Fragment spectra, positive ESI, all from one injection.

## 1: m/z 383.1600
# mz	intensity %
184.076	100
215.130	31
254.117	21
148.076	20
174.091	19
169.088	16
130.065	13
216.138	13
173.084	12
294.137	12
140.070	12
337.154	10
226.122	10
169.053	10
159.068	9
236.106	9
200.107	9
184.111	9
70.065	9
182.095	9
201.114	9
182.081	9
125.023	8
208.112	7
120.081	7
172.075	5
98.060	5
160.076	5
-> Level 4: C21H23N2O5+. RT 7.9 min.
Fragment ions: m/z 337.154 C20H21N2O3+ loss of CH2O2 | m/z 294.137 C18H18N2O2+• | m/z 254.117 C16H16NO2+ | m/z 236.106 C16H14NO+ | m/z 226.122 C15H16NO+ | m/z 216.138 C14H18NO+ | m/z 215.130 C14H17NO+• | m/z 208.112 C15H14N+ | m/z 200.107 C13H14NO+ | m/z 184.111 C13H14N+ | m/z 184.076 C12H10NO+ | m/z 182.095 C13H12N+ | m/z 182.081 C9H12NO3+ | m/z 174.091 C11H12NO+ | m/z 173.084 C11H11NO+• | m/z 172.075 C11H10NO+ | m/z 169.088 C12H11N+• | m/z 160.076 C10H10NO+ | m/z 148.076 C9H10NO+ | m/z 140.070 C7H10NO2+ | m/z 130.065 C9H8N+ | m/z 125.023 C6H5O3+ | m/z 120.081 C8H10N+ | m/z 98.060 C5H8NO+ | m/z 70.065 C4H8N+

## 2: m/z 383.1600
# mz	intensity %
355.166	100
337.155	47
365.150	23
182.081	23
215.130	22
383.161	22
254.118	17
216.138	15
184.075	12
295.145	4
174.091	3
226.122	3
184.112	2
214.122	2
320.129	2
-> Ion C21H23N2O5+, likely [M+H]+ of C21H22N2O5; structure open. RT 7.9 min.
Fragment ions: m/z 383.161 C21H23N2O5+ precursor | m/z 365.150 C21H21N2O4+ loss of H2O | m/z 355.166 C20H23N2O4+ loss of CO | m/z 337.155 C20H21N2O3+ loss of CH2O2 | m/z 254.118 C16H16NO2+ | m/z 216.138 C14H18NO+ | m/z 215.130 C14H17NO+• | m/z 184.075 C12H10NO+ | m/z 182.081 C9H12NO3+
Ranked candidates for C21H22N2O5 [M+H]+: 0.30 3-hydroxysperadine A, CC(O)=C1C(=O)C2C3C(Cc4cccc5c4C3(O)C(=O)N5C)C(C)(C)N2C1=O | 0.70 something else

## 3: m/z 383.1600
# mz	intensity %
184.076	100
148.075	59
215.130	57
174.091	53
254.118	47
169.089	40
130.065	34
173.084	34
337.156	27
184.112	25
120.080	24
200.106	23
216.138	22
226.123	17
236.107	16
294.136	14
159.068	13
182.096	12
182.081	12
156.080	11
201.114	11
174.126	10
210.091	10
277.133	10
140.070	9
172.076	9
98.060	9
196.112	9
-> Precursor ion composition C21H23N2O5+; no structure assigned. RT 7.9 min.
Fragment ions: m/z 337.156 C20H21N2O3+ loss of CH2O2 | m/z 294.136 C18H18N2O2+• | m/z 277.133 C18H17N2O+ | m/z 254.118 C16H16NO2+ | m/z 236.107 C16H14NO+ | m/z 226.123 C15H16NO+ | m/z 216.138 C14H18NO+ | m/z 215.130 C14H17NO+• | m/z 210.091 C14H12NO+ | m/z 201.114 C13H15NO+• | m/z 200.106 C13H14NO+ | m/z 196.112 C14H14N+ | m/z 184.112 C13H14N+ | m/z 184.076 C12H10NO+ | m/z 182.096 C13H12N+ | m/z 182.081 C9H12NO3+ | m/z 174.126 C12H16N+ | m/z 174.091 C11H12NO+ | m/z 173.084 C11H11NO+• | m/z 172.076 C11H10NO+ | m/z 169.089 C12H11N+• | m/z 159.068 C10H9NO+• | m/z 156.080 C11H10N+ | m/z 148.075 C9H10NO+ | m/z 140.070 C7H10NO2+ | m/z 130.065 C9H8N+ | m/z 120.080 C8H10N+ | m/z 98.060 C5H8NO+

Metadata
Source: Aspergillus section Flavi
Instrument: Agilent Quadrupole Time-of-Flight LC/MS
This injection: time: 7 days; medium: Czapek yeast agar (CYA); extract: isopropanol:ethyl acetate (1:3) with 1% formic acid; material: agar culture plugs
Dataset: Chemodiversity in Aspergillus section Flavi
